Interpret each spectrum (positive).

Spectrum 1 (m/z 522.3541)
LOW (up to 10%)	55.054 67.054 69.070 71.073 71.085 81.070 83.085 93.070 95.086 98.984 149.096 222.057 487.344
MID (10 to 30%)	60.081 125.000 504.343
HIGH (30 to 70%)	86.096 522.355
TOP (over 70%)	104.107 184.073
[M+H]+ of LPC 18:1, C26H52NO7P (rule-based lipid annotation). Double-bond position and branching are not determined. Eluted at 7.8 min.
Peak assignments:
60.081 C3H10N+
81.070 C6H9+
86.096 C5H12N+
104.107 C5H14NO+
125.000 C2H6O4P+
184.073 C5H15NO4P+
504.343 C26H51NO6P+ (H2O lost)
522.355 precursor

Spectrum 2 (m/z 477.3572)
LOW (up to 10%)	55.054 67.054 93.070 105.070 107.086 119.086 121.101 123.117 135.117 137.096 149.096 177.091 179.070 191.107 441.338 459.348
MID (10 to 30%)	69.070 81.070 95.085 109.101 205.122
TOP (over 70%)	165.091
Ion formula C29H49O5+; adduct and structure open. Confidence 1.00. Eluted at 7.7 min.
Peak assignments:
55.054 C4H7+
67.054 C5H7+
69.070 C5H9+
81.070 C6H9+
93.070 C7H9+
95.085 C7H11+
105.070 C8H9+
107.086 C8H11+
109.101 C8H13+
119.086 C9H11+
121.101 C9H13+
123.117 C9H15+
135.117 C10H15+
137.096 C9H13O+
149.096 C10H13O+
165.091 C10H13O2+
177.091 C11H13O2+
179.070 C10H11O3+
191.107 C12H15O2+
205.122 C13H17O2+
441.338 C29H45O3+ (2 H2O lost)
459.348 C29H47O4+ (H2O lost)

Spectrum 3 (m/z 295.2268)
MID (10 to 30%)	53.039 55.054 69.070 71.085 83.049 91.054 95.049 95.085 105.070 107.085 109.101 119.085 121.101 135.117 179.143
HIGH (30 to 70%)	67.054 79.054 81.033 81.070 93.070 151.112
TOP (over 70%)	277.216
Ion formula C18H31O3+; adduct and structure open. Confidence 1.00. Eluted at 7.8 min.
Peak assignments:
53.039 C4H5+
55.054 C4H7+
67.054 C5H7+
69.070 C5H9+
71.085 C5H11+
79.054 C6H7+
81.033 C5H5O+
81.070 C6H9+
83.049 C5H7O+
91.054 C7H7+
93.070 C7H9+
95.049 C6H7O+
95.085 C7H11+
105.070 C8H9+
107.085 C8H11+
109.101 C8H13+
119.085 C9H11+
121.101 C9H13+
135.117 C10H15+
151.112 C10H15O+
179.143 C12H19O+
277.216 C18H29O2+ (H2O lost)

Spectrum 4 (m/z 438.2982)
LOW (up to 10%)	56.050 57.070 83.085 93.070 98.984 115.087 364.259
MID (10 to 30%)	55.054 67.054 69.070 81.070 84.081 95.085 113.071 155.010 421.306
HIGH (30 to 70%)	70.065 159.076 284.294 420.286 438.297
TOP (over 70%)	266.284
Likely formula C21H44NO6P ([M+H]+, ion C21H45NO6P+). Likely class: Glycerophospholipids. Confidence 0.94. Eluted at 7.8 min.
Peak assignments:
55.054 C4H7+
56.050 C3H6N+
57.070 C4H9+
67.054 C5H7+
69.070 C5H9+
70.065 C4H8N+
81.070 C6H9+
83.085 C6H11+
84.081 C5H10N+
93.070 C7H9+
95.085 C7H11+
98.984 H4O4P+
155.010 C3H8O5P+
266.284 C18H36N+
284.294 C18H38NO+
364.259 C18H39NO4P+ (C3H6O2 lost)
420.286 C21H43NO5P+ (H2O lost)
438.297 precursor
Chance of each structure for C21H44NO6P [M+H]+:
CCCCCCCCCCCCCCC=CNCCOP(=O)(O)OCC(O)CO (in silico): 6%
CCCCCCCCCCCCCCC=COCC(CO)OP(=O)(O)OCCN: 5%
none of these: 89%

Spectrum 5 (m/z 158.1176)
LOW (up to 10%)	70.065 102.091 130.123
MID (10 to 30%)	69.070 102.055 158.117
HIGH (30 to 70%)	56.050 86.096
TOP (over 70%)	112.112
Likely formula C8H15NO2 ([M+H]+, ion C8H16NO2+). Confidence 0.87. Eluted at 7.7 min.
Peak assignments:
56.050 C3H6N+
69.070 C5H9+ (C3H7NO2 lost)
70.065 C4H8N+ (C4H8O2 lost)
86.096 C5H12N+ (C3H4O2 lost)
102.055 C4H8NO2+ (C4H8 lost)
112.112 C7H14N+ (CH2O2 lost)
130.123 C7H16NO+ (CO lost)
158.117 precursor
Chance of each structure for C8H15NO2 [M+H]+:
2-(ethenylamino)-4-methylpentanoic acid, C=CNC(CC(C)C)C(=O)O: 13%
2-methyl-4-(2-methylpropyl)-1,3-oxazolidin-5-one, CC(C)CC1NC(C)OC1=O: 4%
none of these: 83%

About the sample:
Organism: Mus musculus
MS platform: Q Exactive
Data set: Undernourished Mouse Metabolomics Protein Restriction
